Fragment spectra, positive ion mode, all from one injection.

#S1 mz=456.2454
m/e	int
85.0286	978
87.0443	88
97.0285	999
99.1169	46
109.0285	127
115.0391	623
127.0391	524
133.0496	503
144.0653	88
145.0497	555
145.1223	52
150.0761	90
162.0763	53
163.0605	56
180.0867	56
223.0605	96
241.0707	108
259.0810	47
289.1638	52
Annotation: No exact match. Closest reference: 3-Hexenylvicianoside, CCC=CCCOC1OC(COC2OCC(O)C(O)C2O)C(O)C(O)C1O ([M+NH4]+ 412.2177), shifted by +44.0262 (+C2H4O). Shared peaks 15, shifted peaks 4. Ion C19H38NO11+, neutral C19H34O11. The formula is firmer than the structure. Eluted at 170 s.
Annotated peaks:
  289.1638: C14H25O6+
  241.0707: C11H13O6+
  223.0605: C11H11O5+
  163.0605: C6H11O5+
  150.0761: C5H12NO4+
  145.1223: C8H17O2+
  145.0497: C6H9O4+
  133.0496: C5H9O4+
  127.0391: C6H7O3+
  115.0391: C5H7O3+
  109.0285: C6H5O2+
  97.0285: C5H5O2+
  85.0286: C4H5O2+

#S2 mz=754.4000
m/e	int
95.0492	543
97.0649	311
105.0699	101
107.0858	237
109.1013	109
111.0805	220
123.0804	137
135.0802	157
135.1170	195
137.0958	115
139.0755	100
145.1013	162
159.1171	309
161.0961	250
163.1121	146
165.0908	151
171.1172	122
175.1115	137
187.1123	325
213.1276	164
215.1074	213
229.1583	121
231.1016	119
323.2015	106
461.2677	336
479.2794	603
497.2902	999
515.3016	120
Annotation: Ion formula probably C38H60NO14+. Eluted at 169 s.
Annotated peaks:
  515.3016: C30H43O7+
  497.2902: C30H41O6+
  323.2015: C22H27O2+
  231.1016: C14H15O3+
  229.1583: C16H21O+
  215.1074: C14H15O2+
  213.1276: C15H17O+
  187.1123: C13H15O+
  175.1115: C12H15O+
  171.1172: C13H15+
  165.0908: C10H13O2+
  163.1121: C11H15O+
  161.0961: C11H13O+
  159.1171: C12H15+
  145.1013: C11H13+
  139.0755: C8H11O2+
  137.0958: C9H13O+
  135.1170: C10H15+
  135.0802: C9H11O+
  123.0804: C8H11O+
  111.0805: C7H11O+
  109.1013: C8H13+
  107.0858: C8H11+
  105.0699: C8H9+
  97.0649: C6H9O+
  95.0492: C6H7O+

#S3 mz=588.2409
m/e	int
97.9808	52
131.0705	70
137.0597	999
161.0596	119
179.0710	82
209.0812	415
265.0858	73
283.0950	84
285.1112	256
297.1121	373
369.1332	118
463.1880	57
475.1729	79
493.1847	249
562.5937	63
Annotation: Likely formula C30H34O11 ([M+NH4]+, ion C30H38NO11+). Eluted at 167 s.
Annotated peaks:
  493.1847: C28H29O8+ (C2H9NO3 lost)
  475.1729: C28H27O7+
  369.1332: C21H21O6+
  297.1121: C18H17O4+
  285.1112: C17H17O4+
  265.0858: C17H13O3+
  209.0812: C11H13O4+
  179.0710: C10H11O3+
  161.0596: C10H9O2+
  137.0597: C8H9O2+
  131.0705: C6H11O3+

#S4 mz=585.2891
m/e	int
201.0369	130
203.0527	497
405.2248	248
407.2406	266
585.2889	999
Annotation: Likely formula C27H46O12 ([M+Na]+, ion C27H46NaO12+). Class: Prenol lipids. Eluted at 172 s.
Annotated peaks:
  585.2889: C27H46NaO12+ precursor
  407.2406: C21H36NaO6+
  405.2248: C21H34NaO6+
  203.0527: C6H12NaO6+
  201.0369: C6H10NaO6+

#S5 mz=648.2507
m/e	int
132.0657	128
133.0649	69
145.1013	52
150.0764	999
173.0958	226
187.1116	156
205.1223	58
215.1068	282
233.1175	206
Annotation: Precursor ion composition C28H42NO16+; no structure assigned. Eluted at 175 s.
Annotated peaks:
  233.1175: C14H17O3+
  215.1068: C14H15O2+
  205.1223: C13H17O2+
  187.1116: C13H15O+
  173.0958: C12H13O+
  150.0764: C5H12NO4+
  145.1013: C11H13+
  133.0649: C9H9O+

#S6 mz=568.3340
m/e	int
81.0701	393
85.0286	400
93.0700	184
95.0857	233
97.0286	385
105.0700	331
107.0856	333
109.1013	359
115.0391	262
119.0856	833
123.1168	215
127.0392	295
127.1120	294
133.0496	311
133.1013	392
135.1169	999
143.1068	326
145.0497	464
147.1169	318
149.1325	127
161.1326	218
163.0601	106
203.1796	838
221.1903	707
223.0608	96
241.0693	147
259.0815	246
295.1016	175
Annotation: Likely formula C26H46O12 ([M+NH4]+, ion C26H50NO12+). Eluted at 164 s.
Annotated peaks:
  295.1016: C11H19O9+
  259.0815: C11H15O7+
  223.0608: C11H11O5+
  221.1903: C15H25O+
  203.1796: C15H23+
  163.0601: C6H11O5+
  161.1326: C12H17+
  149.1325: C11H17+
  147.1169: C11H15+
  145.0497: C6H9O4+
  143.1068: C8H15O2+
  135.1169: C10H15+
  133.1013: C10H13+
  133.0496: C5H9O4+
  127.1120: C8H15O+
  127.0392: C6H7O3+
  123.1168: C9H15+
  119.0856: C9H11+
  115.0391: C5H7O3+
  109.1013: C8H13+
  107.0856: C8H11+
  105.0700: C8H9+
  97.0286: C5H5O2+
  95.0857: C7H11+
  93.0700: C7H9+
  85.0286: C4H5O2+
  81.0701: C6H9+

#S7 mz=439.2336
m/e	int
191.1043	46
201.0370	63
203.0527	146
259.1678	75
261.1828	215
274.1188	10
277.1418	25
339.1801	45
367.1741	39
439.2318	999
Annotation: Likely formula C21H36O8 ([M+Na]+, ion C21H36NaO8+). Class: Prenol lipids. Eluted at 170 s.
Annotated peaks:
  439.2318: C21H36NaO8+ precursor
  339.1801: C18H27O6+
  277.1418: C14H22NaO4+
  261.1828: C15H26NaO2+
  259.1678: C15H24NaO2+
  203.0527: C6H12NaO6+
  201.0370: C6H10NaO6+
  191.1043: C10H16NaO2+

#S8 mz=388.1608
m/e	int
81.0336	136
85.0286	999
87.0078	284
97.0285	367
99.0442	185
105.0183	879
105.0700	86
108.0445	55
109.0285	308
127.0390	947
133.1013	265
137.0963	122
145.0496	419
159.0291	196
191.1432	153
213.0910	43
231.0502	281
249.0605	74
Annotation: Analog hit: a known compound | Cc1cc(OC2OC(COC(=O)CC(=O)O)C(O)C(O)C2O)c(C(C)C)cc1O | [M+NH4]+ | delta -44.0262 | -C2H4O. (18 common, 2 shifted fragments) Likely C17H22O9, observed as [M+NH4]+. The scaffold is a hypothesis. Eluted at 160 s.
Annotated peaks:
  231.0502: C9H11O7+
  159.0291: C6H7O5+
  145.0496: C6H9O4+
  127.0390: C6H7O3+
  109.0285: C6H5O2+
  108.0445: C6H6NO+
  105.0700: C8H9+
  105.0183: C3H5O4+
  99.0442: C5H7O2+
  97.0285: C5H5O2+
  87.0078: C3H3O3+
  85.0286: C4H5O2+
  81.0336: C5H5O+

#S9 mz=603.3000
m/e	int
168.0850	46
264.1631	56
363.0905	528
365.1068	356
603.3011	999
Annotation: Likely formula C27H48O13 ([M+Na]+, ion C27H48NaO13+). Eluted at 163 s.

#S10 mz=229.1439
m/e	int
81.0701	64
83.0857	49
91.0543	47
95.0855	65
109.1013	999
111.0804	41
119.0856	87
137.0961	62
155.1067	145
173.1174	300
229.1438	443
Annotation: Likely formula C12H20O4 ([M+H]+, ion C12H21O4+). Eluted at 167 s.
Annotated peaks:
  229.1438: C12H21O4+ precursor
  173.1174: C9H17O3+ (C3H4O lost)
  155.1067: C9H15O2+ (C3H6O2 lost)
  137.0961: C9H13O+ (C3H8O3 lost)
  119.0856: C9H11+
  111.0804: C7H11O+
  109.1013: C8H13+
  95.0855: C7H11+
  91.0543: C7H7+
  83.0857: C6H11+
  81.0701: C6H9+

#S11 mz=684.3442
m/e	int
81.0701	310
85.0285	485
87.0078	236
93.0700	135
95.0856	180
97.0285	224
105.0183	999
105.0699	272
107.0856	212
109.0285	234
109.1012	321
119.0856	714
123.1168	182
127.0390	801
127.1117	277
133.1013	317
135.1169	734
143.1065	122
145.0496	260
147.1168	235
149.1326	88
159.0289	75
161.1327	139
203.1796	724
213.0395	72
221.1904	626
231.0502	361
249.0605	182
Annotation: Likely formula C30H50O16 ([M+NH4]+, ion C30H54NO16+). Eluted at 173 s.
Annotated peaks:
  249.0605: C9H13O8+
  231.0502: C9H11O7+
  221.1904: C15H25O+
  213.0395: C9H9O6+
  203.1796: C15H23+
  161.1327: C12H17+
  159.0289: C6H7O5+
  149.1326: C11H17+
  147.1168: C11H15+
  145.0496: C6H9O4+
  143.1065: C8H15O2+
  135.1169: C10H15+
  133.1013: C10H13+
  127.1117: C8H15O+
  127.0390: C6H7O3+
  123.1168: C9H15+
  119.0856: C9H11+
  109.1012: C8H13+
  109.0285: C6H5O2+
  107.0856: C8H11+
  105.0699: C8H9+
  105.0183: C3H5O4+
  97.0285: C5H5O2+
  95.0856: C7H11+
  93.0700: C7H9+
  87.0078: C3H3O3+
  85.0285: C4H5O2+
  81.0701: C6H9+

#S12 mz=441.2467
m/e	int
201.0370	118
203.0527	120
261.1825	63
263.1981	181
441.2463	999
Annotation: Likely formula C21H38O8 ([M+Na]+, ion C21H38NaO8+). Eluted at 169 s.
Annotated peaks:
  441.2463: C21H38NaO8+ precursor
  263.1981: C15H28NaO2+
  261.1825: C15H26NaO2+
  203.0527: C6H12NaO6+
  201.0370: C6H10NaO6+

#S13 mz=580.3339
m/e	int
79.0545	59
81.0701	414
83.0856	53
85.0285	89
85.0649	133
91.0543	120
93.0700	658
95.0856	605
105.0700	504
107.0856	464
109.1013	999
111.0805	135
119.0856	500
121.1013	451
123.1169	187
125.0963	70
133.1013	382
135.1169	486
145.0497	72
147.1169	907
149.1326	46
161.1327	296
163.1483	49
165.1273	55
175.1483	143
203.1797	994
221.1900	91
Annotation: Likely formula C27H46O12 ([M+NH4]+, ion C27H50NO12+). Class: Prenol lipids. Eluted at 172 s.
Annotated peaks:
  221.1900: C15H25O+
  203.1797: C15H23+
  175.1483: C13H19+
  165.1273: C11H17O+
  163.1483: C12H19+
  161.1327: C12H17+
  149.1326: C11H17+
  147.1169: C11H15+
  145.0497: C6H9O4+
  135.1169: C10H15+
  133.1013: C10H13+
  125.0963: C8H13O+
  123.1169: C9H15+
  121.1013: C9H13+
  119.0856: C9H11+
  111.0805: C7H11O+
  109.1013: C8H13+
  107.0856: C8H11+
  105.0700: C8H9+
  95.0856: C7H11+
  93.0700: C7H9+
  91.0543: C7H7+
  85.0649: C5H9O+
  85.0285: C4H5O2+
  83.0856: C6H11+
  81.0701: C6H9+
  79.0545: C6H7+

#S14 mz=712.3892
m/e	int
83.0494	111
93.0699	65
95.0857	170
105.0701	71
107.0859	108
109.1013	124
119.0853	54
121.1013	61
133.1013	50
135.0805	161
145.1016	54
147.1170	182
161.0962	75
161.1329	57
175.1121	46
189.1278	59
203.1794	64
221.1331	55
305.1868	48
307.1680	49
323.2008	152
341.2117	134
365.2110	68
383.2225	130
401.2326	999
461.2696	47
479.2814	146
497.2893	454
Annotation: Likely formula C36H54O13 ([M+NH4]+, ion C36H58NO13+). Class: Steroids and steroid derivatives. Eluted at 168 s.
Annotated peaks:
  401.2326: C24H33O5+
  383.2225: C24H31O4+
  365.2110: C24H29O3+
  341.2117: C22H29O3+
  323.2008: C22H27O2+
  307.1680: C21H23O2+
  221.1331: C17H17+
  203.1794: C15H23+
  189.1278: C13H17O+
  175.1121: C12H15O+
  161.1329: C12H17+
  161.0962: C11H13O+
  147.1170: C11H15+
  145.1016: C11H13+
  135.0805: C9H11O+
  133.1013: C10H13+
  121.1013: C9H13+
  119.0853: C9H11+
  109.1013: C8H13+
  107.0859: C8H11+
  105.0701: C8H9+
  95.0857: C7H11+
  93.0699: C7H9+
  83.0494: C5H7O+

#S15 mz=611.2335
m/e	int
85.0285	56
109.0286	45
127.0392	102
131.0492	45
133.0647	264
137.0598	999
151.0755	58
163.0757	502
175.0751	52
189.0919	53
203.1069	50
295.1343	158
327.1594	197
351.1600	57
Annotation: Likely formula C29H38O14 ([M+H]+, ion C29H39O14+). Class: Lignan glycosides. Eluted at 165 s.
Ranked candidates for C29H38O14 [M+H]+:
  0.18 COc1cc(CC(CO)C(COC2OC(COC(=O)CC(=O)O)C(O)C(O)C2O)Cc2ccc(O)c(OC)c2)ccc1O (in silico)
  0.82 other
Annotated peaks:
  351.1600: C22H23O4+
  327.1594: C20H23O4+
  295.1343: C19H19O3+
  203.1069: C13H15O2+
  189.0919: C12H13O2+
  175.0751: C11H11O2+
  163.0757: C10H11O2+
  151.0755: C9H11O2+
  137.0598: C8H9O2+
  133.0647: C9H9O+
  131.0492: C9H7O+
  127.0392: C6H7O3+
  109.0286: C6H5O2+
  85.0285: C4H5O2+

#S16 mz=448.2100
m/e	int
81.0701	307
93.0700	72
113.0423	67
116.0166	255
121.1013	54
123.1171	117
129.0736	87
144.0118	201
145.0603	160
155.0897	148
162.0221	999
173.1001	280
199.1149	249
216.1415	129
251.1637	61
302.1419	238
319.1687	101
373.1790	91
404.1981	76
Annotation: Likely formula C19H33N3O7S ([M+H]+, ion C19H34N3O7S+). Class: Carboxylic acids and derivatives. Eluted at 162 s.
Ranked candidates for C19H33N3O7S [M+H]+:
  0.43 CCCCCCC(CC=O)SCC(NC(=O)CCC(N)C(=O)O)C(=O)NCC(=O)O
  0.57 other
Annotated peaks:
  373.1790: C17H29N2O5S+ (C2H5NO2 lost)
  319.1687: C14H27N2O4S+
  302.1419: C14H24NO4S+
  251.1637: C15H23O3+
  216.1415: C11H22NOS+
  199.1149: C11H19OS+
  173.1001: C9H17OS+
  162.0221: C5H8NO3S+
  155.0897: C9H15S+
  145.0603: C5H9N2O3+
  144.0118: C5H6NO2S+
  129.0736: C7H13S+
  123.1171: C9H15+
  121.1013: C9H13+
  116.0166: C4H6NOS+
  113.0423: C6H9S+
  93.0700: C7H9+
  81.0701: C6H9+

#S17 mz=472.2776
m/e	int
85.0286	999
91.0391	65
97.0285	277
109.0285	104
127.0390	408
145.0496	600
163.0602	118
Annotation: Likely formula C20H38O11 ([M+NH4]+, ion C20H42NO11+). Class: Fatty Acyls. Eluted at 176 s.
Ranked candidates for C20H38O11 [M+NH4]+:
  0.18 CCCCCCCCOC1OC(CO)C(OC2OC(CO)C(O)C(O)C2O)C(O)C1O
  0.82 other
Annotated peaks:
  163.0602: C6H11O5+
  145.0496: C6H9O4+
  127.0390: C6H7O3+
  109.0285: C6H5O2+
  97.0285: C5H5O2+
  91.0391: C3H7O3+
  85.0286: C4H5O2+

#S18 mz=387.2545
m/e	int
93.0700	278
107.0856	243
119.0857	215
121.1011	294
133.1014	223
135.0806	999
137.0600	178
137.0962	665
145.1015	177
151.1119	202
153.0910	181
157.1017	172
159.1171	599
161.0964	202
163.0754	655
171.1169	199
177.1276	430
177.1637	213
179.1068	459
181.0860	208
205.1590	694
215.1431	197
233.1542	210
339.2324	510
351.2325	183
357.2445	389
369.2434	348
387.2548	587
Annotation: Composition C24H35O4+; not identified further. Eluted at 169 s.
Annotated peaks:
  387.2548: C24H35O4+ precursor
  369.2434: C24H33O3+ (H2O lost)
  357.2445: C23H33O3+ (CH2O lost)
  351.2325: C24H31O2+ (2 H2O lost)
  339.2324: C23H31O2+ (CH4O2 lost)
  233.1542: C15H21O2+
  215.1431: C15H19O+
  205.1590: C14H21O+
  181.0860: C10H13O3+
  179.1068: C11H15O2+
  177.1637: C13H21+
  177.1276: C12H17O+
  171.1169: C13H15+
  163.0754: C10H11O2+
  161.0964: C11H13O+
  159.1171: C12H15+
  157.1017: C12H13+
  153.0910: C9H13O2+
  151.1119: C10H15O+
  145.1015: C11H13+
  137.0962: C9H13O+
  137.0600: C8H9O2+
  135.0806: C9H11O+
  133.1014: C10H13+
  121.1011: C9H13+
  119.0857: C9H11+
  107.0856: C8H11+
  93.0700: C7H9+

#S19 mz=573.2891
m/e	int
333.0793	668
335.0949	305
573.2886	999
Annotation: Likely formula C26H46O12 ([M+Na]+, ion C26H46NaO12+). Eluted at 164 s.
Annotated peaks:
  573.2886: C26H46NaO12+ precursor
  335.0949: C11H20NaO10+
  333.0793: C11H18NaO10+

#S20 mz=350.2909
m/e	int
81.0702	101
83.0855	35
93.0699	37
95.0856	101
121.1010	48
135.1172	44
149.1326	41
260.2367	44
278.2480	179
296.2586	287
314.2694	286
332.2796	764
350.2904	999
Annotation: Likely formula C18H39NO5 ([M+H]+, ion C18H40NO5+). Eluted at 171 s.
Annotated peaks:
  350.2904: C18H40NO5+ precursor
  332.2796: C18H38NO4+ (H2O lost)
  314.2694: C18H36NO3+ (2 H2O lost)
  296.2586: C18H34NO2+ (3 H2O lost)
  278.2480: C18H32NO+ (H8O4 lost)
  260.2367: C18H30N+ (H10O5 lost)
  149.1326: C11H17+
  135.1172: C10H15+
  121.1010: C9H13+
  95.0856: C7H11+
  93.0699: C7H9+
  83.0855: C6H11+
  81.0702: C6H9+

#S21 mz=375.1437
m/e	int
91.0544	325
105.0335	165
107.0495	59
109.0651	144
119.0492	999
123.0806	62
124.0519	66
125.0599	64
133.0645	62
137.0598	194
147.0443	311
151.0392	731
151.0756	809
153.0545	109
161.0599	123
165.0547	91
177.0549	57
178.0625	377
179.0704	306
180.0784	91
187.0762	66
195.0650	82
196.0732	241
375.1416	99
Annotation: Likely formula C20H22O7 ([M+H]+, ion C20H23O7+). Eluted at 173 s.
Annotated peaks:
  375.1416: C20H23O7+ precursor
  196.0732: C10H12O4+•
  195.0650: C10H11O4+
  187.0762: C12H11O2+
  179.0704: C10H11O3+
  178.0625: C10H10O3+•
  177.0549: C10H9O3+
  165.0547: C9H9O3+
  161.0599: C10H9O2+
  153.0545: C8H9O3+
  151.0756: C9H11O2+
  151.0392: C8H7O3+
  147.0443: C9H7O2+
  137.0598: C8H9O2+
  133.0645: C9H9O+
  125.0599: C7H9O2+
  123.0806: C8H11O+
  119.0492: C8H7O+
  109.0651: C7H9O+
  107.0495: C7H7O+
  105.0335: C7H5O+
  91.0544: C7H7+

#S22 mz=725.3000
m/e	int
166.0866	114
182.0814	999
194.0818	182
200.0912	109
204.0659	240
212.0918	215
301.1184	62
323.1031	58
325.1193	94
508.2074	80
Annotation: No annotation. Eluted at 164 s.

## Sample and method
Organism or sample type: Cucumis melo
MS platform: q-exactive
Time: 45 days plant
Material: stem
Treatment: untreated seeds (control)
Data set: Bacterized plants 2 - control and 3610
Accession: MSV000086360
